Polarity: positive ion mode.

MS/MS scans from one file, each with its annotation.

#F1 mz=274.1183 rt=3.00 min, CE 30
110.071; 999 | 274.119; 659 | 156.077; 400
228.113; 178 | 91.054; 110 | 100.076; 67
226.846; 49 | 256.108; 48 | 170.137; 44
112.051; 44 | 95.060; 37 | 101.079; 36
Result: [M+H]+ of C14H15N3O3; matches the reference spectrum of O=C(Cc1ccccc1)NC(Cc1cnc[nH]1)C(=O)O.
Assigned peaks: m/z 274.119 C14H16N3O3+ precursor; m/z 256.108 C14H14N3O2+ loss of H2O; m/z 228.113 C13H14N3O+ loss of CH2O2; m/z 156.077 C6H10N3O2+ (*NC(Cc1cnc[nH]1)C(=O)O); m/z 110.071 C5H8N3+ histidine immonium; m/z 95.060 C5H7N2+; m/z 91.054 C7H7+ benzyl/tropylium

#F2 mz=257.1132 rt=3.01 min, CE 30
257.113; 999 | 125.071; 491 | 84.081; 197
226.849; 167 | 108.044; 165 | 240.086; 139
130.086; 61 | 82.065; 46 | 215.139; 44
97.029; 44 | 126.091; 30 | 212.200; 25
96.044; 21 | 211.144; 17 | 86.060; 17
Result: Likely formula C11H16N2O5 ([M+H]+, ion C11H17N2O5+). Confidence 0.93.
Chance of each structure for C11H16N2O5 [M+H]+: 1-(beta-Ribofuranosyl)-1,4-dihydronicotinamide, NC(=O)C1=CN(C2OC(CO)C(O)C2O)C=CC1 0.47; O=C(NC1OC(CO)C(O)C1O)C1C=CC=NC1 0.03; something else 0.50
Assigned peaks: m/z 257.113 C11H17N2O5+ precursor; m/z 240.086 C11H14NO5+ loss of NH3; m/z 130.086 C6H12NO2+; m/z 126.091 C7H12NO+; m/z 125.071 C6H9N2O+; m/z 108.044 C6H6NO+; m/z 97.029 C5H5O2+; m/z 96.044 C5H6NO+; m/z 84.081 C5H10N+; m/z 82.065 C5H8N+

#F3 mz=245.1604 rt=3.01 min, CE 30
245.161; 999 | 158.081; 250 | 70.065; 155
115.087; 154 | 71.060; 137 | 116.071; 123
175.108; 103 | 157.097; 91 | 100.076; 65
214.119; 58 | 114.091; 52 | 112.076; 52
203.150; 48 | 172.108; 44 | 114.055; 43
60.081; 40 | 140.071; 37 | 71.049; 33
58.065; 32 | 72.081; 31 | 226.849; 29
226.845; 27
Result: Likely formula C10H20N4O3 ([M+H]+, ion C10H21N4O3+). Class: Carboxylic acids and derivatives. Confidence 0.96.
Chance of each structure for C10H20N4O3 [M+H]+: CN=C(NC)NCCCC(NC(C)=O)C(=O)O (in silico) 0.22; something else 0.78
Assigned peaks: m/z 245.161 C10H21N4O3+ precursor; m/z 214.119 C9H16N3O3+ loss of CH5N; m/z 203.150 C8H19N4O2+ loss of C2H2O; m/z 175.108 C7H15N2O3+ loss of C3H6N2; m/z 172.108 C7H14N3O2+ loss of C3H7NO; m/z 158.081 C7H12NO3+ loss of C3H9N3; m/z 157.097 C7H13N2O2+ loss of C3H8N2O; m/z 140.071 C7H10NO2+; m/z 116.071 C5H10NO2+; m/z 115.087 C5H11N2O+; m/z 114.091 C6H12NO+; m/z 114.055 C5H8NO2+; m/z 112.076 C6H10NO+; m/z 100.076 C5H10NO+; m/z 72.081 C4H10N+; m/z 71.060 C3H7N2+; m/z 71.049 C4H7O+; m/z 70.065 C4H8N+; m/z 60.081 C3H10N+; m/z 58.065 C3H8N+

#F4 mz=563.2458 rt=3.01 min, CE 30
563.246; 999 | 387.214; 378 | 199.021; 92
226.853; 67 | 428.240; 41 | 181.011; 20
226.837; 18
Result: Likely formula C27H40O11 ([M+Na]+, ion C27H40NaO11+). Confidence 0.95.
Chance of each structure for C27H40O11 [M+Na]+: Tetrahydroaldosterone-3-glucuronide, CC12CCC(OC3OC(C(=O)O)C(O)C(O)C3O)CC1CCC1C2C2CC3(C(O)O2)C(C(=O)CO)CCC13 0.16; CC12CCC(O)CC1CCC1C2C(=O)CC2(C)C1CCC2(O)C(=O)COC1OC(C(=O)O)C(O)C(O)C1O 0.12; something else 0.72
Assigned peaks: m/z 563.246 C27H40NaO11+ precursor; m/z 428.240 C22H36O8+•; m/z 387.214 C21H32NaO5+; m/z 199.021 C6H8NaO6+; m/z 181.011 C6H6NaO5+

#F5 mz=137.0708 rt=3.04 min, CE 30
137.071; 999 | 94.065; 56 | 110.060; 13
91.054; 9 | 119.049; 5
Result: Composition C7H9N2O+; not identified further. Class: Pyridines and derivatives. Confidence 1.00.
Assigned peaks: m/z 137.071 C7H9N2O+ precursor; m/z 110.060 C6H8NO+ loss of HCN; m/z 94.065 C6H8N+ loss of HNCO

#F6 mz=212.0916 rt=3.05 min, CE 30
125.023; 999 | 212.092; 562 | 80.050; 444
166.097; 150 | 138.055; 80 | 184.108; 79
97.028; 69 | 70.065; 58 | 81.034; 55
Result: Composition C10H14NO4+; not identified further. Confidence 0.95.
Chance of each structure for C10H13NO4 [M+H]+: 5-(morpholin-4-ylmethyl)furan-2-carboxylic acid, O=C(O)c1ccc(CN2CCOCC2)o1 0.10; something else 0.90
Assigned peaks: m/z 212.092 C10H14NO4+ precursor; m/z 138.055 C7H8NO2+ loss of C3H6O2; m/z 125.023 C6H5O3+ loss of C4H9NO; m/z 97.028 C5H5O2+; m/z 81.034 C5H5O+; m/z 80.050 C5H6N+; m/z 70.065 C4H8N+

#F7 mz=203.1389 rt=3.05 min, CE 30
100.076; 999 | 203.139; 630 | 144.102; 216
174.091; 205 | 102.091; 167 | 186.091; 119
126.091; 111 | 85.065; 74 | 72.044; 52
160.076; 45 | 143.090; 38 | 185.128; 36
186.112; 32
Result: Composition C9H19N2O3+; not identified further. Class: Carboxylic acids and derivatives. Confidence 1.00.
Assigned peaks: m/z 203.139 C9H19N2O3+ precursor; m/z 144.102 C7H14NO2+ loss of C2H5NO; m/z 126.091 C7H12NO+ loss of C2H7NO2; m/z 102.091 C5H12NO+; m/z 100.076 C5H10NO+; m/z 85.065 C5H9O+; m/z 72.044 C3H6NO+

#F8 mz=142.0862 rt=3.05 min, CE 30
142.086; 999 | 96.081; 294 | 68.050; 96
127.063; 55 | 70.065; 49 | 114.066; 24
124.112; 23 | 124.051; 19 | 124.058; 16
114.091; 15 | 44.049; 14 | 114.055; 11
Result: Composition C7H12NO2+; not identified further. Class: Carboxylic acids and derivatives. Possibly formed in the source. Confidence 1.00.
Assigned peaks: m/z 142.086 C7H12NO2+ precursor; m/z 114.091 C6H12NO+ loss of CO; m/z 96.081 C6H10N+ loss of CH2O2; m/z 70.065 C4H8N+ loss of C3H4O2; m/z 68.050 C4H6N+ loss of C3H6O2; m/z 44.049 C2H6N+ loss of C5H6O2

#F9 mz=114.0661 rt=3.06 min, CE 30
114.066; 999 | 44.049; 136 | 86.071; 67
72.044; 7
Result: Likely formula C4H7N3O ([M+H]+, ion C4H8N3O+). Confidence 0.98.
Chance of each structure for C4H7N3O [M+H]+: Creatinine, CN1CC(=O)NC1=N 0.36; something else 0.64
Assigned peaks: m/z 114.066 C4H8N3O+ precursor; m/z 86.071 C3H8N3+ loss of CO; m/z 72.044 C3H6NO+ loss of CH2N2; m/z 44.049 C2H6N+ loss of C2H2N2O

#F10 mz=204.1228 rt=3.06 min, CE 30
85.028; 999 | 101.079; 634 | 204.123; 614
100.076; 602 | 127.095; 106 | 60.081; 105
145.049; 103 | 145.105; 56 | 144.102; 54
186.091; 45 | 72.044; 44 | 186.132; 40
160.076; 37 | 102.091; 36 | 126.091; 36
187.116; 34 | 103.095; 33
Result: Composition C9H18NO4+; not identified further. Confidence 0.98.
Assigned peaks: m/z 204.123 C9H18NO4+ precursor; m/z 145.049 C6H9O4+ loss of C3H9N; m/z 144.102 C7H14NO2+ loss of C2H4O2; m/z 100.076 C5H10NO+; m/z 85.028 C4H5O2+; m/z 72.044 C3H6NO+; m/z 60.081 C3H10N+

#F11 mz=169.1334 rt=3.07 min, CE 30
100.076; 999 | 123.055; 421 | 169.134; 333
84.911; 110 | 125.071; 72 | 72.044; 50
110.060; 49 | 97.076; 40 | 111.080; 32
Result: Composition C9H17N2O+; not identified further. Confidence 0.97.
Assigned peaks: m/z 169.134 C9H17N2O+ precursor; m/z 125.071 C6H9N2O+ loss of C3H8; m/z 110.060 C6H8NO+ loss of C3H9N; m/z 100.076 C5H10NO+ loss of C4H7N; m/z 97.076 C5H9N2+ loss of C4H8O; m/z 72.044 C3H6NO+ loss of C6H11N

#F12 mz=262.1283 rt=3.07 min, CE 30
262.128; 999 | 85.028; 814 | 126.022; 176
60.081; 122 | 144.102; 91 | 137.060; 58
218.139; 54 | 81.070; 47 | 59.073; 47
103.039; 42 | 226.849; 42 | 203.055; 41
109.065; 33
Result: Level 3: CAR 4:1;O2 | C11H19NO6 | [M+H]+.
Assigned peaks: m/z 262.128 C11H20NO6+ precursor; m/z 218.139 C10H20NO4+ loss of CO2; m/z 203.055 C8H11O6+ loss of C3H9N; m/z 144.102 C7H14NO2+; m/z 137.060 C8H9O2+; m/z 109.065 C7H9O+; m/z 103.039 C4H7O3+; m/z 85.028 C4H5O2+; m/z 81.070 C6H9+; m/z 60.081 C3H10N+

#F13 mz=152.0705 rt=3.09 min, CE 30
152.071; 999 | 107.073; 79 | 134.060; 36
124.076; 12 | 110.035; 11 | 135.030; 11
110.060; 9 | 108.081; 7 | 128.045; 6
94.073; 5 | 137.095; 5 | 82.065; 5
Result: Composition C8H10NO2+; not identified further. Class: Pyridines and derivatives. Confidence 1.00.
Assigned peaks: m/z 152.071 C8H10NO2+ precursor; m/z 134.060 C8H8NO+ loss of H2O; m/z 124.076 C7H10NO+ loss of CO; m/z 110.060 C6H8NO+ loss of C2H2O; m/z 108.081 C7H10N+ loss of CO2; m/z 107.073 C7H9N+•; m/z 82.065 C5H8N+ loss of C3H2O2

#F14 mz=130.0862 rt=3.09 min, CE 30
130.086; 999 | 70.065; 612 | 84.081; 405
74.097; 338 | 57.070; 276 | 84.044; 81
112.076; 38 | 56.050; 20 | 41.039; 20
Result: Composition C6H12NO2+; not identified further. Possibly formed in the source. Confidence 1.00.
Assigned peaks: m/z 130.086 C6H12NO2+ precursor; m/z 112.076 C6H10NO+ loss of H2O; m/z 84.081 C5H10N+ loss of CH2O2; m/z 84.044 C4H6NO+ loss of C2H6O; m/z 74.097 C4H12N+ loss of C2O2; m/z 70.065 C4H8N+ loss of C2H4O2; m/z 57.070 C4H9+ loss of C2H3NO2

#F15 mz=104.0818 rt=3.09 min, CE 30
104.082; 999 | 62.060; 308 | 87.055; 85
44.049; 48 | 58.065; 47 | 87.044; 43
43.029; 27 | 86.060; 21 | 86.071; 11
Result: Likely formula C3H9N3O ([M+H]+, ion C3H10N3O+). Class: Organonitrogen compounds. Confidence 0.96.
Chance of each structure for C3H9N3O [M+H]+: 2-(2-hydroxyethyl)guanidine, NC(N)=NCCO 0.43; something else 0.57
Assigned peaks: m/z 104.082 C3H10N3O+ precursor; m/z 87.055 C3H7N2O+ loss of NH3; m/z 62.060 C2H8NO+ loss of CH2N2; m/z 44.049 C2H6N+ loss of CH4N2O

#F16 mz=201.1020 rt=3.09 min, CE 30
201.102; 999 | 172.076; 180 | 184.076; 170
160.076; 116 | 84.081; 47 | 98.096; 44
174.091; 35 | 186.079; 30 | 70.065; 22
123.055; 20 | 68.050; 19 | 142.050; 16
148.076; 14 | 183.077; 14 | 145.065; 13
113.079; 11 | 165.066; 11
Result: Precursor ion composition C12H13N2O+; no structure assigned.
Assigned peaks: m/z 201.102 C12H13N2O+ precursor; m/z 184.076 C12H10NO+ loss of NH3; m/z 174.091 C11H12NO+ loss of HCN; m/z 172.076 C11H10NO+ loss of CH3N; m/z 160.076 C10H10NO+ loss of C2H3N; m/z 148.076 C9H10NO+ loss of C3H3N; m/z 145.065 C10H9O+ loss of C2H4N2; m/z 123.055 C6H7N2O+ loss of C6H6; m/z 70.065 C4H8N+; m/z 68.050 C4H6N+

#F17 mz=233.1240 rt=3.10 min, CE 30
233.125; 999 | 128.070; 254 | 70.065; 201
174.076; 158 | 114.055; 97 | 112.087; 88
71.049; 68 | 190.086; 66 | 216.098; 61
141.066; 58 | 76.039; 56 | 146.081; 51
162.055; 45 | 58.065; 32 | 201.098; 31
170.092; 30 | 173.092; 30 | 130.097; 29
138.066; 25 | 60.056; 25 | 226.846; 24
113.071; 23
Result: Likely formula C8H16N4O4 ([M+H]+, ion C8H17N4O4+). Class: Carboxylic acids and derivatives. Confidence 0.95.
Chance of each structure for C8H16N4O4 [M+H]+: COC(=O)NC(CCCN=C(N)N)C(=O)O 0.23; NC(N)=NCCCC(NC(=O)CO)C(=O)O 0.03; something else 0.74
Assigned peaks: m/z 233.125 C8H17N4O4+ precursor; m/z 216.098 C8H14N3O4+ loss of NH3; m/z 201.098 C7H13N4O3+ loss of CH4O; m/z 174.076 C7H12NO4+ loss of CH5N3; m/z 173.092 C7H13N2O3+ loss of CH4N2O; m/z 170.092 C7H12N3O2+ loss of CH5NO2; m/z 146.081 C6H12NO3+ loss of C2H5N3O; m/z 141.066 C6H9N2O2+ loss of C2H8N2O2; m/z 138.066 C6H8N3O+ loss of C2H9NO3; m/z 130.097 C5H12N3O+; m/z 128.070 C6H10NO2+; m/z 114.055 C5H8NO2+; m/z 113.071 C5H9N2O+; m/z 112.087 C5H10N3+; m/z 76.039 C2H6NO2+; m/z 71.049 C4H7O+; m/z 70.065 C4H8N+; m/z 58.065 C3H8N+

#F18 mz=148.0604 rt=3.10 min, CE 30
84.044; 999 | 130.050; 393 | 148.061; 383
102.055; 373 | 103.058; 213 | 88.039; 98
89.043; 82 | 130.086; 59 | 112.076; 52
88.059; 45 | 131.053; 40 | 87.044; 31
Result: C5H9NO4, seen as [M+H]+; assigned to glutamic acid, NC(CCC(=O)O)C(=O)O. Class: Carboxylic acids and derivatives. Confidence 0.91.
Chance of each structure for C5H9NO4 [M+H]+: glutamic acid, NC(CCC(=O)O)C(=O)O 0.91; something else 0.09
Assigned peaks: m/z 148.061 C5H10NO4+ precursor; m/z 130.050 C5H8NO3+ loss of H2O; m/z 102.055 C4H8NO2+ loss of CH2O2; m/z 88.039 C3H6NO2+ loss of C2H4O2; m/z 84.044 C4H6NO+ loss of CH2O2 + H2O

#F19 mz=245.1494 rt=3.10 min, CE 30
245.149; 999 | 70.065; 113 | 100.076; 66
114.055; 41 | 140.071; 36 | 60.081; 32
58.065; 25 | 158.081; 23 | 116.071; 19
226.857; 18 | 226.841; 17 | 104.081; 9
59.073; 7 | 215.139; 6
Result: Composition C11H21N2O4+; not identified further. Class: Carboxylic acids and derivatives. Confidence 0.98.
Assigned peaks: m/z 245.149 C11H21N2O4+ precursor; m/z 215.139 C10H19N2O3+ loss of CH2O; m/z 158.081 C7H12NO3+ loss of C4H9NO; m/z 140.071 C7H10NO2+; m/z 116.071 C5H10NO2+; m/z 114.055 C5H8NO2+; m/z 100.076 C5H10NO+; m/z 70.065 C4H8N+; m/z 60.081 C3H10N+; m/z 58.065 C3H8N+

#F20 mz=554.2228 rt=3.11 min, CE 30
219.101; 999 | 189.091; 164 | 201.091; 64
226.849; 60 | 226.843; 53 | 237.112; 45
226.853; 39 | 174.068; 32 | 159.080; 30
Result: Likely formula C26H32O12 ([M+NH4]+, ion C26H36NO12+). Class: Lignan glycosides. Confidence 0.99.
Assigned peaks: m/z 237.112 C13H17O4+; m/z 219.101 C13H15O3+; m/z 201.091 C13H13O2+; m/z 189.091 C12H13O2+
